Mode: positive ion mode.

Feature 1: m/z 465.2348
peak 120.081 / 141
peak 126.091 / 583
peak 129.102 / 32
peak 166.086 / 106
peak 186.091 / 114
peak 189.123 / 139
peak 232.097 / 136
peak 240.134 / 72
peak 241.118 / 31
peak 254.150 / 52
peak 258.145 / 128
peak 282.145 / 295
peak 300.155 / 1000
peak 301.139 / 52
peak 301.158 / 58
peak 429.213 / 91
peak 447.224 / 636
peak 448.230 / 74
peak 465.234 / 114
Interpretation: Likely formula C22H32N4O7 ([M+H]+, ion C22H33N4O7+). Estimated probability 1.00. Eluted at 143 s.
Annotated peaks: 120.081: C8H10N+ | 126.091: C7H12NO+ | 166.086: C9H12NO2+ | 186.091: C12H12NO+ | 189.123: C8H17N2O3+ | 232.097: C13H14NO3+ | 240.134: C11H18N3O3+ | 254.150: C12H20N3O3+ | 258.145: C11H20N3O4+ | 282.145: C13H20N3O4+ | 300.155: C13H22N3O5+ | 301.139: C13H21N2O6+ | 429.213: C22H29N4O5+ (loss of 2 H2O) | 447.224: C22H31N4O6+ (loss of H2O) | 465.234: precursor

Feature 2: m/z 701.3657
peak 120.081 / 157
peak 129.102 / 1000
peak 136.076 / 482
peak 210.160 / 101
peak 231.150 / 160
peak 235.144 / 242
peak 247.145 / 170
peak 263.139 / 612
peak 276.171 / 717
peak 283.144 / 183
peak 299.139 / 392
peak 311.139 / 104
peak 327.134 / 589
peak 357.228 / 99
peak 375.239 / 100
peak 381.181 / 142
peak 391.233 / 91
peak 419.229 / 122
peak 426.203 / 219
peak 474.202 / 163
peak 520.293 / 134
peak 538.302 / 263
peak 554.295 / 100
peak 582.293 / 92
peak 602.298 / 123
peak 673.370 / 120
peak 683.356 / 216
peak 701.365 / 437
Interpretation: Likely formula C38H48N6O7 ([M+H]+, ion C38H49N6O7+). Estimated probability 1.00. Eluted at 236 s.
Annotated peaks: 120.081: C8H10N+ | 129.102: C6H13N2O+ | 136.076: C8H10NO+ | 210.160: C11H20N3O+ | 231.150: C14H19N2O+ | 235.144: C13H19N2O2+ | 247.145: C14H19N2O2+ | 263.139: C14H19N2O3+ | 276.171: C15H22N3O2+ | 283.144: C17H19N2O2+ | 299.139: C17H19N2O3+ | 311.139: C18H19N2O3+ | 391.233: C20H31N4O4+ | 419.229: C21H31N4O5+ | 426.203: C23H28N3O5+ | 474.202: C27H28N3O5+ | 520.293: C29H38N5O4+ | 538.302: C29H40N5O5+ | 554.295: C29H40N5O6+ | 582.293: C30H40N5O7+ | 602.298: C33H40N5O6+ (loss of C5H9NO) | 673.370: C37H49N6O6+ (loss of CO) | 683.356: C38H47N6O6+ (loss of H2O) | 701.365: precursor

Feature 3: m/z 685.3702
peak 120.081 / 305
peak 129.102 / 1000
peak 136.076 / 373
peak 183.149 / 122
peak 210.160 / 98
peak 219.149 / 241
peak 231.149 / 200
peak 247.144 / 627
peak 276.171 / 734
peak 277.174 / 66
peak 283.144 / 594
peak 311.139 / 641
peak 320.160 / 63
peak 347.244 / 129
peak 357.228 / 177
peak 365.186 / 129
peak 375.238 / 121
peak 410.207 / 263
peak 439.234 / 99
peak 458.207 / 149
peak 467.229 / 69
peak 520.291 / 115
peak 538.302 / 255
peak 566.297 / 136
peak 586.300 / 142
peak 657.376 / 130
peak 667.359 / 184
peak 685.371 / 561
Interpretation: Likely formula C38H48N6O6 ([M+H]+, ion C38H49N6O6+). Class: Carboxylic acids and derivatives. Estimated probability 1.00. Eluted at 282 s.
Annotated peaks: 120.081: C8H10N+ | 129.102: C6H13N2O+ | 136.076: C8H10NO+ | 183.149: C10H19N2O+ | 210.160: C11H20N3O+ | 219.149: C13H19N2O+ | 231.149: C14H19N2O+ | 247.144: C14H19N2O2+ | 276.171: C15H22N3O2+ | 283.144: C17H19N2O2+ | 311.139: C18H19N2O3+ | 320.160: C16H22N3O4+ | 365.186: C22H25N2O3+ | 375.238: C20H31N4O3+ | 410.207: C23H28N3O4+ | 439.234: C24H31N4O4+ | 458.207: C27H28N3O4+ | 467.229: C25H31N4O5+ | 520.291: C29H38N5O4+ | 538.302: C29H40N5O5+ | 566.297: C30H40N5O6+ | 586.300: C33H40N5O5+ (loss of C5H9NO) | 657.376: C37H49N6O5+ (loss of CO) | 667.359: C38H47N6O5+ (loss of H2O) | 685.371: precursor

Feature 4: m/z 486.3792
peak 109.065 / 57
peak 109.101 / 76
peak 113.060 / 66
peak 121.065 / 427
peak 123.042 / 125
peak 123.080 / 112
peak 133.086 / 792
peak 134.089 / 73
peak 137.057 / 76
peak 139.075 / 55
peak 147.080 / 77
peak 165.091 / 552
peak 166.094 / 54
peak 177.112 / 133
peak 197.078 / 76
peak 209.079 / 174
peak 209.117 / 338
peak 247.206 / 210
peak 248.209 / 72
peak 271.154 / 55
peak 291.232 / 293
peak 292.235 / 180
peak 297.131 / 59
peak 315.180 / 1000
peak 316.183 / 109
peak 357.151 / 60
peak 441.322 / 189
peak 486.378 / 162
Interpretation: Likely formula C27H48O6 ([M+NH4]+, ion C27H52NO6+). Estimated probability 0.93. Eluted at 463 s.
Annotated peaks: 109.065: C7H9O+ | 109.101: C8H13+ | 113.060: C6H9O2+ | 121.065: C8H9O+ | 139.075: C8H11O2+ | 147.080: C10H11O+ | 165.091: C10H13O2+ | 209.117: C12H17O3+ | 247.206: C17H27O+ | 271.154: C14H23O5+ | 315.180: C16H27O6+ | 441.322: C25H45O6+ (loss of C2H7N) | 486.378: precursor

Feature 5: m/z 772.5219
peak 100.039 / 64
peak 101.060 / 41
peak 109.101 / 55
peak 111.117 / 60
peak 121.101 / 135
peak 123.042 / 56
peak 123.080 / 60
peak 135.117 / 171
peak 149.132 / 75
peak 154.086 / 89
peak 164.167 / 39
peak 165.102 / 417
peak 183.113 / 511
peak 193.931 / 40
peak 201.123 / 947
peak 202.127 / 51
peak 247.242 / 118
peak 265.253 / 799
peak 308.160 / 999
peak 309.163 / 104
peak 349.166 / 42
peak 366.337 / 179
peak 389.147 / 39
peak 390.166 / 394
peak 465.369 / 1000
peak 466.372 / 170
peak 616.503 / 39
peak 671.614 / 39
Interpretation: Likely formula C42H69N5O8 ([M+H]+, ion C42H70N5O8+). Estimated probability 0.94. Eluted at 511 s.
Annotated peaks: 100.039: C4H6NO2+ | 101.060: C5H9O2+ | 109.101: C8H13+ | 111.117: C8H15+ | 121.101: C9H13+ | 135.117: C10H15+ | 149.132: C11H17+ | 154.086: C8H12NO2+ | 165.102: C9H13N2O+ | 183.113: C9H15N2O2+ | 201.123: C9H17N2O3+ | 247.242: C18H31+ | 265.253: C18H33O+ | 308.160: C15H22N3O4+ | 366.337: C23H44NO2+ | 390.166: C19H24N3O6+ | 465.369: C27H49N2O4+
Possible structures for C42H69N5O8 [M+H]+ (probability): 0.22 CCCCCCCCCCCCCCCC=CC(=O)N(O)CCCCCNC(=O)CCC(=O)N(O)CCCCCNC(=O)C1COC(c2ccccc2O)=N1 (in silico) | 0.78 something else

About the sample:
Source: Streptomyces sp.
Mass spectrometer: Q Exactive
Sample: time: 14 days; method: C18 reversed phase, positive mode DDA, Q Exactive; material: culture extract; extract: methanol; medium: ISP-2 agar
Project: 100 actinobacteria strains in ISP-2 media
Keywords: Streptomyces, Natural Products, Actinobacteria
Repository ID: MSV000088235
